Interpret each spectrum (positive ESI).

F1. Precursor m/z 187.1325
moz:55.0183, rel_int:2
moz:81.0701, rel_int:18, id:C6H9+
moz:85.0286, rel_int:2
moz:95.0856, rel_int:19, id:C7H11+ (C3H8O3 lost)
moz:97.0649, rel_int:100, id:C6H9O+ (C4H10O2 lost)
moz:99.0805, rel_int:2
moz:123.0805, rel_int:19
moz:141.0911, rel_int:82, id:C8H13O2+ (C2H6O lost)
Assignment: Likely formula C10H18O3 ([M+H]+, ion C10H19O3+). RT 2.6 min.
Chance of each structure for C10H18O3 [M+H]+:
0.09 ethyl 3-(oxan-3-yl)propanoate, CCOC(=O)CCC1CCCOC1
0.04 ethyl 2-(2-methyloxan-4-yl)acetate, CCOC(=O)CC1CCOC(C)C1
0.87 not listed

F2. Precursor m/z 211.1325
moz:55.0547, rel_int:23, id:C4H7+
moz:67.0545, rel_int:13, id:C5H7+
moz:71.0494, rel_int:11, id:C4H7O+
moz:79.0542, rel_int:11, id:C6H7+
moz:81.0699, rel_int:14, id:C6H9+
moz:85.0648, rel_int:77, id:C5H9O+
moz:93.0699, rel_int:19, id:C7H9+
moz:95.0490, rel_int:13, id:C6H7O+
moz:95.0855, rel_int:12, id:C7H11+
moz:99.0440, rel_int:100, id:C5H7O2+
moz:101.0596, rel_int:33, id:C5H9O2+
moz:105.0698, rel_int:25, id:C8H9+
moz:107.0855, rel_int:12, id:C8H11+
moz:109.0646, rel_int:15, id:C7H9O+
moz:113.0596, rel_int:45, id:C6H9O2+ (C6H10O lost)
moz:119.0854, rel_int:16, id:C9H11+ (C3H8O3 lost)
moz:133.1010, rel_int:62, id:C10H13+ (C2H6O3 lost)
moz:135.0803, rel_int:14, id:C9H11O+ (C3H8O2 lost)
moz:147.1166, rel_int:22, id:C11H15+ (CH2O2 + H2O lost)
moz:149.0597, rel_int:15, id:C9H9O2+ (C3H10O lost)
moz:151.1117, rel_int:15, id:C10H15O+ (C2H4O2 lost)
moz:153.0909, rel_int:33, id:C9H13O2+ (C3H6O lost)
moz:157.1010, rel_int:17, id:C12H13+ (3 H2O lost)
moz:167.0702, rel_int:40, id:C9H11O3+ (C3H8 lost)
moz:175.1117, rel_int:34, id:C12H15O+ (2 H2O lost)
moz:181.0857, rel_int:12, id:C10H13O3+ (C2H6 lost)
moz:193.1222, rel_int:32, id:C12H17O2+ (H2O lost)
moz:211.1317, rel_int:14, id:C12H19O3+ precursor
Assignment: Ion formula C12H19O3+; adduct and structure open. RT 2.6 min.

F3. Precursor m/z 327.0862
moz:81.0702, rel_int:2
moz:95.0492, rel_int:3
moz:99.0442, rel_int:5, id:C5H7O2+
moz:107.0857, rel_int:2
moz:109.0650, rel_int:5, id:C7H9O+
moz:119.0491, rel_int:3
moz:121.1013, rel_int:3
moz:123.0441, rel_int:13, id:C7H7O2+
moz:123.0801, rel_int:3
moz:125.0963, rel_int:4
moz:127.0757, rel_int:2
moz:135.0806, rel_int:2
moz:137.0603, rel_int:2
moz:137.0962, rel_int:2
moz:147.0443, rel_int:19, id:C9H7O2+
moz:149.0965, rel_int:2
moz:153.0913, rel_int:2
moz:163.0391, rel_int:13, id:C9H7O3+
moz:163.1120, rel_int:2
moz:165.0547, rel_int:3
moz:175.0392, rel_int:100, id:C10H7O3+
moz:177.0549, rel_int:8, id:C10H9O3+
moz:189.0546, rel_int:8, id:C11H9O3+
moz:205.0501, rel_int:13, id:C11H9O4+
moz:217.0497, rel_int:6, id:C12H9O4+
moz:291.1600, rel_int:3
moz:309.0759, rel_int:5, id:C18H13O5+ (H2O lost)
moz:327.0869, rel_int:38, id:C18H15O6+ precursor
Assignment: Ion formula C18H15O6+; adduct and structure open. RT 2.6 min.

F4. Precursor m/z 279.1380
moz:79.0543, rel_int:2
moz:81.0700, rel_int:3, id:C6H9+
moz:91.0542, rel_int:2
moz:107.0492, rel_int:11, id:C7H7O+
moz:109.0285, rel_int:4, id:C6H5O2+
moz:115.0541, rel_int:3, id:C9H7+
moz:116.0621, rel_int:5
moz:117.0699, rel_int:10, id:C9H9+
moz:123.0441, rel_int:5, id:C7H7O2+
moz:129.0700, rel_int:5, id:C10H9+
moz:131.0493, rel_int:7, id:C9H7O+
moz:132.0570, rel_int:4
moz:133.0648, rel_int:3, id:C9H9O+
moz:135.0442, rel_int:2
moz:135.0804, rel_int:8, id:C9H11O+
moz:143.0857, rel_int:2
moz:145.0649, rel_int:5, id:C10H9O+
moz:157.1012, rel_int:2
moz:170.1091, rel_int:2
moz:199.0754, rel_int:8, id:C13H11O2+ (C6H8 lost)
moz:211.0755, rel_int:57, id:C14H11O2+ (C5H8 lost)
moz:219.0809, rel_int:3, id:C16H11O+ (C3H8O lost)
moz:223.0755, rel_int:6, id:C15H11O2+ (C4H8 lost)
moz:225.0911, rel_int:61, id:C15H13O2+ (C4H6 lost)
moz:237.0911, rel_int:58, id:C16H13O2+ (C3H6 lost)
moz:251.1070, rel_int:4, id:C17H15O2+ (C2H4 lost)
moz:261.1270, rel_int:3, id:C19H17O+ (H2O lost)
moz:279.1382, rel_int:100, id:C19H19O2+ precursor
Assignment: Ion formula C19H19O2+; adduct and structure open. RT 2.6 min.

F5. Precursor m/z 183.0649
moz:67.0545, rel_int:3, id:C5H7+
moz:77.0387, rel_int:2, id:C6H5+ phenyl
moz:95.0490, rel_int:77, id:C6H7O+ (C3H4O3 lost)
moz:123.0438, rel_int:100, id:C7H7O2+ (C2H4O2 lost)
moz:140.0466, rel_int:27, id:C7H8O3+•
moz:155.0701, rel_int:32, id:C8H11O3+ (CO lost)
moz:183.0649, rel_int:7, id:C9H11O4+ precursor
Assignment: [M+H]+ of Syringaldehyde (C9H10O4); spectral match. COc1cc(C=O)cc(OC)c1O. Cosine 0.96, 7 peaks. RT 2.5 min.

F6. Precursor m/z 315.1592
moz:95.0495, rel_int:3
moz:107.0492, rel_int:6, id:C7H7O+
moz:111.0809, rel_int:2
moz:117.0700, rel_int:2
moz:123.0441, rel_int:5, id:C7H7O2+
moz:131.0491, rel_int:9, id:C9H7O+
moz:132.0570, rel_int:3
moz:133.0645, rel_int:6, id:C9H9O+
moz:135.0806, rel_int:2
moz:145.0645, rel_int:3
moz:147.0807, rel_int:3
moz:149.0598, rel_int:4, id:C9H9O2+
moz:153.0185, rel_int:6, id:C7H5O4+
moz:161.0958, rel_int:5, id:C11H13O+
moz:173.0965, rel_int:2
moz:199.0756, rel_int:9, id:C13H11O2+
moz:211.0755, rel_int:61, id:C14H11O2+
moz:223.0759, rel_int:6
moz:225.0912, rel_int:29, id:C15H13O2+ (C4H10O2 lost)
moz:237.0909, rel_int:23, id:C16H13O2+ (C3H10O2 lost)
moz:241.0865, rel_int:10, id:C15H13O3+ (C4H10O lost)
moz:253.1221, rel_int:2
moz:261.1275, rel_int:2
moz:279.1381, rel_int:100, id:C19H19O2+ (2 H2O lost)
moz:297.1474, rel_int:5, id:C19H21O3+ (H2O lost)
Assignment: Ion formula C19H23O4+; adduct and structure open. RT 2.6 min.

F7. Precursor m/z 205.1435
moz:81.0700, rel_int:10, id:C6H9+
moz:95.0856, rel_int:13, id:C7H11+
moz:97.0648, rel_int:77, id:C6H9O+
moz:123.0804, rel_int:15
moz:141.0910, rel_int:100, id:C8H13O2+ (C2H8O2 lost)
Assignment: Likely formula C10H20O4 ([M+H]+, ion C10H21O4+). RT 2.6 min.

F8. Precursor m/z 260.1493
moz:83.0495, rel_int:3
moz:93.0700, rel_int:4
moz:95.0855, rel_int:3
moz:99.0442, rel_int:14, id:C5H7O2+
moz:101.0599, rel_int:10, id:C5H9O2+
moz:119.0857, rel_int:9, id:C9H11+
moz:123.0805, rel_int:15
moz:125.0599, rel_int:3
moz:125.0962, rel_int:3
moz:129.0548, rel_int:9, id:C6H9O3+
moz:133.1016, rel_int:3
moz:137.0963, rel_int:4
moz:147.0807, rel_int:12, id:C10H11O+
moz:149.0964, rel_int:8, id:C10H13O+
moz:151.1120, rel_int:5, id:C10H15O+
moz:155.1066, rel_int:4, id:C9H15O2+
moz:161.0961, rel_int:13, id:C11H13O+ (CH9NO4 lost)
moz:165.0912, rel_int:18, id:C10H13O2+ (C2H9NO3 lost)
moz:167.1069, rel_int:5, id:C10H15O2+ (C2H7NO3 lost)
moz:179.1068, rel_int:25, id:C11H15O2+ (CH7NO3 lost)
moz:183.1018, rel_int:65, id:C10H15O3+ (C2H7NO2 lost)
moz:189.0913, rel_int:8, id:C12H13O2+ (H9NO3 lost)
moz:198.1492, rel_int:4
moz:207.1018, rel_int:100, id:C12H15O3+ (2 H2O + NH3 lost)
moz:207.1381, rel_int:9
moz:225.1126, rel_int:20, id:C12H17O4+ (H2O + NH3 lost)
moz:225.1473, rel_int:7
moz:243.1230, rel_int:71, id:C12H19O5+ (NH3 lost)
Assignment: Likely formula C12H18O5 ([M+NH4]+, ion C12H22NO5+). RT 2.7 min.
Chance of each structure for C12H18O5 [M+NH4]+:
0.09 O=C(O)CC1CCC2OC3CC2(CCC3O)O1
0.04 8-hydroxy-2,7-dimethyldeca-2,4-dienedioic acid, CC(=CC=CCC(C)C(O)CC(=O)O)C(=O)O
0.87 not listed

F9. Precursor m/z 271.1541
moz:61.0289, rel_int:55, id:C2H5O2+
moz:97.0647, rel_int:37, id:C6H9O+
moz:99.0441, rel_int:56, id:C5H7O2+
moz:107.0857, rel_int:25, id:C8H11+
moz:109.0650, rel_int:45, id:C7H9O+
moz:123.0805, rel_int:30
moz:125.0599, rel_int:27, id:C7H9O2+
moz:125.0963, rel_int:25, id:C8H13O+
moz:133.1015, rel_int:25, id:C10H13+
moz:135.0804, rel_int:65, id:C9H11O+
moz:137.0600, rel_int:31, id:C8H9O2+
moz:147.1169, rel_int:25, id:C11H15+
moz:153.0908, rel_int:36, id:C9H13O2+
moz:159.0809, rel_int:33, id:C11H11O+
moz:165.0547, rel_int:29
moz:165.1281, rel_int:36, id:C11H17O+
moz:175.1119, rel_int:52, id:C12H15O+ (C2H8O4 lost)
moz:177.0908, rel_int:27, id:C11H13O2+ (C3H10O3 lost)
moz:181.0498, rel_int:58
moz:189.1272, rel_int:28, id:C13H17O+ (CH6O4 lost)
moz:193.0496, rel_int:54
moz:193.1224, rel_int:100, id:C12H17O2+ (C2H6O3 lost)
moz:195.1012, rel_int:30, id:C11H15O3+ (C3H8O2 lost)
moz:213.1128, rel_int:26, id:C11H17O4+ (C3H6O lost)
moz:217.1231, rel_int:42, id:C14H17O2+ (3 H2O lost)
moz:225.0755, rel_int:30
moz:235.1329, rel_int:62, id:C14H19O3+ (2 H2O lost)
moz:253.1431, rel_int:49, id:C14H21O4+ (H2O lost)
Assignment: Ion formula C14H23O5+; adduct and structure open. RT 2.6 min.

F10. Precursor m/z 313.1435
moz:95.0494, rel_int:12, id:C6H7O+
moz:95.0855, rel_int:10, id:C7H11+
moz:97.0648, rel_int:14, id:C6H9O+
moz:107.0491, rel_int:13, id:C7H7O+
moz:107.0859, rel_int:13, id:C8H11+
moz:109.0648, rel_int:16, id:C7H9O+
moz:125.0596, rel_int:10, id:C7H9O2+
moz:125.0965, rel_int:13, id:C8H13O+
moz:137.0598, rel_int:11, id:C8H9O2+
moz:151.0393, rel_int:88, id:C8H7O3+
moz:151.0757, rel_int:21, id:C9H11O2+
moz:211.0760, rel_int:45, id:C14H11O2+
moz:219.0806, rel_int:10, id:C16H11O+ (C3H10O3 lost)
moz:221.0962, rel_int:18, id:C16H13O+ (C3H8O3 lost)
moz:225.0914, rel_int:17, id:C15H13O2+ (C4H8O2 lost)
moz:231.0812, rel_int:10, id:C17H11O+ (C2H10O3 lost)
moz:231.1171, rel_int:21, id:C18H15+ (CH6O4 lost)
moz:235.0763, rel_int:14, id:C16H11O2+ (C3H10O2 lost)
moz:236.0830, rel_int:12, id:C16H12O2+•
moz:237.0913, rel_int:77, id:C16H13O2+ (C3H8O2 lost)
moz:249.0916, rel_int:33, id:C17H13O2+ (C2H8O2 lost)
moz:249.1270, rel_int:30, id:C18H17O+ (CH2O2 + H2O lost)
moz:251.1070, rel_int:26, id:C17H15O2+ (C2H6O2 lost)
moz:253.1238, rel_int:11
moz:259.1119, rel_int:49, id:C19H15O+ (3 H2O lost)
moz:262.0993, rel_int:13, id:C18H14O2+•
moz:277.1221, rel_int:100, id:C19H17O2+ (2 H2O lost)
moz:295.1334, rel_int:23, id:C19H19O3+ (H2O lost)
Assignment: Ion formula C19H21O4+; adduct and structure open. RT 2.6 min.

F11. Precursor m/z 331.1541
moz:91.0544, rel_int:9, id:C7H7+
moz:119.0491, rel_int:8, id:C8H7O+
moz:123.0438, rel_int:10, id:C7H7O2+
moz:129.0696, rel_int:7, id:C10H9+
moz:137.0598, rel_int:54, id:C8H9O2+
moz:149.0600, rel_int:14, id:C9H9O2+
moz:151.0392, rel_int:14, id:C8H7O3+
moz:151.0754, rel_int:100, id:C9H11O2+
moz:157.0650, rel_int:8, id:C11H9O+
moz:161.0597, rel_int:8, id:C10H9O2+
moz:163.0753, rel_int:25, id:C10H11O2+
moz:175.0754, rel_int:8, id:C11H11O2+
moz:179.0340, rel_int:10, id:C9H7O4+
moz:189.0913, rel_int:38, id:C12H13O2+
moz:195.0798, rel_int:13, id:C14H11O+
moz:211.0755, rel_int:8, id:C14H11O2+
moz:223.0757, rel_int:7
moz:225.0911, rel_int:7, id:C15H13O2+
moz:227.1068, rel_int:32, id:C15H15O2+
moz:237.0907, rel_int:9, id:C16H13O2+ (C3H10O3 lost)
moz:249.0908, rel_int:9, id:C17H13O2+ (C2H10O3 lost)
moz:253.0851, rel_int:14, id:C16H13O3+ (C3H10O2 lost)
moz:253.1229, rel_int:12, id:C17H17O2+ (C2H6O3 lost)
moz:255.1020, rel_int:27, id:C16H15O3+ (C3H8O2 lost)
moz:277.1218, rel_int:10, id:C19H17O2+ (3 H2O lost)
moz:285.1121, rel_int:20, id:C17H17O4+ (C2H6O lost)
moz:287.1284, rel_int:28, id:C17H19O4+ (C2H4O lost)
moz:303.0867, rel_int:8
Assignment: Ion formula C19H23O5+; adduct and structure open. RT 2.6 min.

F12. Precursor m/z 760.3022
moz:81.0339, rel_int:4
moz:85.0287, rel_int:5
moz:145.0643, rel_int:7
moz:167.0704, rel_int:21, id:C9H11O3+
moz:173.0599, rel_int:42, id:C11H9O2+
moz:187.0754, rel_int:3
moz:190.0628, rel_int:10
moz:203.0695, rel_int:5, id:C12H11O3+
moz:205.0862, rel_int:100, id:C12H13O3+
moz:217.0861, rel_int:31, id:C13H13O3+
moz:219.1006, rel_int:4
moz:235.0961, rel_int:23, id:C13H15O4+
moz:237.2466, rel_int:3
moz:247.0977, rel_int:6, id:C14H15O4+
moz:265.1074, rel_int:28, id:C14H17O5+
moz:281.0139, rel_int:2
moz:312.7274, rel_int:4
moz:312.7577, rel_int:5
moz:330.1093, rel_int:8
moz:331.1189, rel_int:3, id:C18H19O6+
moz:351.1227, rel_int:4, id:C21H19O5+
moz:376.9629, rel_int:3
moz:383.1500, rel_int:6, id:C22H23O6+
moz:401.1602, rel_int:7, id:C22H25O7+
Assignment: [M+NH4]+, C34H46O18, COc1cc(C2OCC3C(c4cc(OC)c(OC5OC(CO)C(O)C(O)C5O)c(OC)c4)OCC23)cc(OC)c1OC1OC(CO)C(O)C(O)C1O, Eleutheroside E [level 2] Regioisomers cannot be ruled out by MS2. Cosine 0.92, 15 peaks. RT 2.6 min.

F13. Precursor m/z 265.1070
moz:85.0650, rel_int:5, id:C5H9O+
moz:93.0700, rel_int:5, id:C7H9+
moz:97.0648, rel_int:3
moz:99.0443, rel_int:11, id:C5H7O2+
moz:109.0649, rel_int:3
moz:117.0698, rel_int:11, id:C9H9+
moz:121.0652, rel_int:4
moz:121.1012, rel_int:4
moz:131.0855, rel_int:3
moz:145.0649, rel_int:50, id:C10H9O+
moz:147.0805, rel_int:4, id:C10H11O+
moz:159.0808, rel_int:4, id:C11H11O+
moz:161.0962, rel_int:4
moz:167.0707, rel_int:3
moz:173.0599, rel_int:100, id:C11H9O2+ (C3H8O3 lost)
moz:175.0755, rel_int:3
moz:187.0754, rel_int:4, id:C12H11O2+ (C2H6O3 lost)
moz:187.1120, rel_int:4, id:C13H15O+ (CH2O4 lost)
moz:189.0915, rel_int:4, id:C12H13O2+ (C2H4O3 lost)
moz:190.0627, rel_int:21, id:C11H10O3+•
moz:191.0702, rel_int:9, id:C11H11O3+ (C3H6O2 lost)
moz:203.0705, rel_int:14, id:C12H11O3+ (C2H6O2 lost)
moz:205.0861, rel_int:76, id:C12H13O3+ (C2H4O2 lost)
moz:207.1014, rel_int:4
moz:217.0862, rel_int:50, id:C13H13O3+ (CH4O2 lost)
moz:235.0966, rel_int:4
moz:247.1332, rel_int:6
moz:265.1063, rel_int:7, id:C14H17O5+ precursor
Assignment: Ion formula C14H17O5+; adduct and structure open. RT 2.6 min.

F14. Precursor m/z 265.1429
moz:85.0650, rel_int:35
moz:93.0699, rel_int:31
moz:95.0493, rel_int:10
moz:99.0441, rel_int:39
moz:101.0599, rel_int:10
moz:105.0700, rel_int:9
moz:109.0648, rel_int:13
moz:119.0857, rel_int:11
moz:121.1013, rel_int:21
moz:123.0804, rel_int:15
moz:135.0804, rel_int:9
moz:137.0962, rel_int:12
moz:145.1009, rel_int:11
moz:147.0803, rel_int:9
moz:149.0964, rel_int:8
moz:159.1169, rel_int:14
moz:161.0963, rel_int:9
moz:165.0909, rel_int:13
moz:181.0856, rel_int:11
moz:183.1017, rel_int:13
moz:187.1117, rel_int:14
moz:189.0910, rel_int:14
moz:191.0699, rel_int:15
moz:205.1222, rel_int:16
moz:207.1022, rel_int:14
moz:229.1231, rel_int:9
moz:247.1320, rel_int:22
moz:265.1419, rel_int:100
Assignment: Unassigned. RT 2.7 min.

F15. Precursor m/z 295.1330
moz:99.0442, rel_int:10, id:C5H7O2+
moz:109.0648, rel_int:12, id:C7H9O+
moz:119.0856, rel_int:8, id:C9H11+
moz:123.0806, rel_int:9
moz:125.0598, rel_int:19, id:C7H9O2+
moz:127.1120, rel_int:11
moz:149.0962, rel_int:7, id:C10H13O+
moz:151.0390, rel_int:67, id:C8H7O3+
moz:155.1067, rel_int:7
moz:163.1123, rel_int:9, id:C11H15O+
moz:191.1068, rel_int:8, id:C12H15O2+
moz:199.0756, rel_int:34, id:C13H11O2+ (C6H8O lost)
moz:207.0809, rel_int:7, id:C15H11O+ (C4H8O2 lost)
moz:209.1172, rel_int:40
moz:211.0756, rel_int:88, id:C14H11O2+ (C5H8O lost)
moz:219.0807, rel_int:10, id:C16H11O+ (C3H8O2 lost)
moz:225.0911, rel_int:13, id:C15H13O2+ (C4H6O lost)
moz:231.0804, rel_int:7, id:C17H11O+ (C2H8O2 lost)
moz:235.0757, rel_int:53, id:C16H11O2+ (C3H8O lost)
moz:237.0912, rel_int:79, id:C16H13O2+ (C3H6O lost)
moz:248.0841, rel_int:7
moz:249.0912, rel_int:33, id:C17H13O2+ (C2H6O lost)
moz:249.1273, rel_int:11, id:C18H17O+ (CH2O2 lost)
moz:253.0860, rel_int:77, id:C16H13O3+ (C3H6 lost)
moz:259.1120, rel_int:22, id:C19H15O+ (2 H2O lost)
moz:262.0991, rel_int:8
moz:277.1223, rel_int:100, id:C19H17O2+ (H2O lost)
moz:295.1290, rel_int:38
Assignment: Ion formula C19H19O3+; adduct and structure open. RT 2.7 min.

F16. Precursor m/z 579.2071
moz:145.0649, rel_int:4
moz:167.0704, rel_int:100, id:C9H11O3+
moz:173.0600, rel_int:21, id:C11H9O2+
moz:181.0496, rel_int:21, id:C9H9O4+
moz:205.0859, rel_int:6, id:C12H13O3+
moz:233.0807, rel_int:12, id:C13H13O4+
moz:235.0968, rel_int:6, id:C13H15O4+
moz:387.1434, rel_int:12, id:C21H23O7+
moz:417.1549, rel_int:8, id:C22H25O8+
moz:544.9286, rel_int:2
moz:579.2109, rel_int:3, id:C28H35O13+ precursor
Assignment: Ion formula C28H35O13+; adduct and structure open. RT 2.6 min.

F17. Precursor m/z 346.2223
moz:85.0650, rel_int:9, id:C5H9O+
moz:93.0700, rel_int:8, id:C7H9+
moz:99.0440, rel_int:32, id:C5H7O2+
moz:109.0648, rel_int:10, id:C7H9O+
moz:121.1012, rel_int:20, id:C9H13+
moz:123.0806, rel_int:12
moz:125.0596, rel_int:13, id:C7H9O2+
moz:125.0959, rel_int:9, id:C8H13O+
moz:127.0751, rel_int:8, id:C7H11O2+
moz:137.0959, rel_int:10, id:C9H13O+
moz:141.0912, rel_int:9, id:C8H13O2+
moz:153.0911, rel_int:11, id:C9H13O2+
moz:165.0912, rel_int:9, id:C10H13O2+
moz:175.1118, rel_int:7, id:C12H15O+
moz:181.0859, rel_int:14, id:C10H13O3+
moz:183.1009, rel_int:29, id:C10H15O3+
moz:205.1233, rel_int:10
moz:229.1239, rel_int:7
moz:247.1335, rel_int:16, id:C15H19O3+ (C2H13NO3 lost)
moz:265.1431, rel_int:100, id:C15H21O4+ (C2H11NO2 lost)
moz:275.1638, rel_int:11, id:C17H23O3+ (H9NO3 lost)
moz:283.1541, rel_int:28, id:C15H23O5+ (C2H9NO lost)
moz:293.1381, rel_int:9
moz:293.1721, rel_int:9
moz:311.1502, rel_int:12
moz:312.7328, rel_int:9
moz:312.7635, rel_int:12
moz:346.2229, rel_int:7, id:C17H32NO6+ precursor
Assignment: Likely formula C17H28O6 ([M+NH4]+, ion C17H32NO6+). RT 2.7 min.

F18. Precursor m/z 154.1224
moz:55.0547, rel_int:4, id:C4H7+ (C5H9NO lost)
moz:56.0499, rel_int:55, id:C3H6N+ (C6H10O lost)
moz:56.9652, rel_int:2
moz:65.0389, rel_int:4, id:C5H5+ (C4H11NO lost)
moz:67.0545, rel_int:20, id:C5H7+ (C4H9NO lost)
moz:69.0702, rel_int:15, id:C5H9+ (C4H7NO lost)
moz:70.0655, rel_int:3, id:C4H8N+ (C5H8O lost)
moz:81.0700, rel_int:3, id:C6H9+ (C3H7NO lost)
moz:91.0543, rel_int:11, id:C7H7+ (C2H9NO lost)
moz:93.0697, rel_int:9, id:C7H9+ (C2H7NO lost)
moz:94.0370, rel_int:4
moz:95.0489, rel_int:5, id:C6H7O+ (C3H9N lost)
moz:95.0854, rel_int:8, id:C7H11+ (C2H5NO lost)
moz:96.0524, rel_int:6
moz:108.0809, rel_int:2, id:C7H10N+ (C2H6O lost)
moz:109.1011, rel_int:30, id:C8H13+ (CH3NO lost)
moz:110.0961, rel_int:4, id:C7H12N+ (C2H4O lost)
moz:111.0440, rel_int:4
moz:111.0803, rel_int:4, id:C7H11O+ (C2H5N lost)
moz:112.0473, rel_int:18
moz:112.0836, rel_int:3
moz:119.0853, rel_int:7, id:C9H11+ (H2O + NH3 lost)
moz:125.0965, rel_int:3, id:C8H13O+ (CH3N lost)
moz:126.0630, rel_int:13
moz:126.1278, rel_int:2, id:C8H16N+ (CO lost)
moz:136.1118, rel_int:9, id:C9H14N+ (H2O lost)
moz:137.0961, rel_int:12, id:C9H13O+ (NH3 lost)
moz:154.1224, rel_int:100, id:C9H16NO+ precursor
Assignment: Ion formula C9H16NO+; adduct and structure open. RT 2.5 min.

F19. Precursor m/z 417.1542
moz:145.0647, rel_int:4, id:C10H9O+
moz:167.0704, rel_int:100, id:C9H11O3+
moz:173.0599, rel_int:21, id:C11H9O2+
moz:181.0496, rel_int:20, id:C9H9O4+
moz:205.0861, rel_int:5, id:C12H13O3+
moz:233.0811, rel_int:7, id:C13H13O4+
moz:235.0959, rel_int:4
moz:387.1437, rel_int:9, id:C21H23O7+ (CH2O lost)
moz:417.1548, rel_int:18, id:C22H25O8+ precursor
Assignment: Ion formula C22H25O8+; adduct and structure open. RT 2.6 min.

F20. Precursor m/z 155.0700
moz:53.0390, rel_int:3
moz:55.0183, rel_int:2
moz:67.0545, rel_int:7, id:C5H7+ (C3H4O3 lost)
moz:77.0389, rel_int:2
moz:95.0491, rel_int:100, id:C6H7O+ (C2H4O2 lost)
moz:95.0854, rel_int:4
moz:97.0646, rel_int:2
moz:105.0446, rel_int:3
moz:109.0649, rel_int:2
moz:109.1010, rel_int:2
moz:123.0439, rel_int:67, id:C7H7O2+ (CH4O lost)
moz:125.0236, rel_int:2
moz:127.0389, rel_int:2
moz:140.0466, rel_int:27, id:C7H8O3+•
moz:155.0702, rel_int:10, id:C8H11O3+ precursor
Assignment: Ion formula C8H11O3+; adduct and structure open. May be an in-source fragment. RT 2.6 min.

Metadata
Organism or sample type: Homo sapiens
MS platform: Q Exactive
Material: skin swab
Study: Pharm vs Control Skin study
Accession: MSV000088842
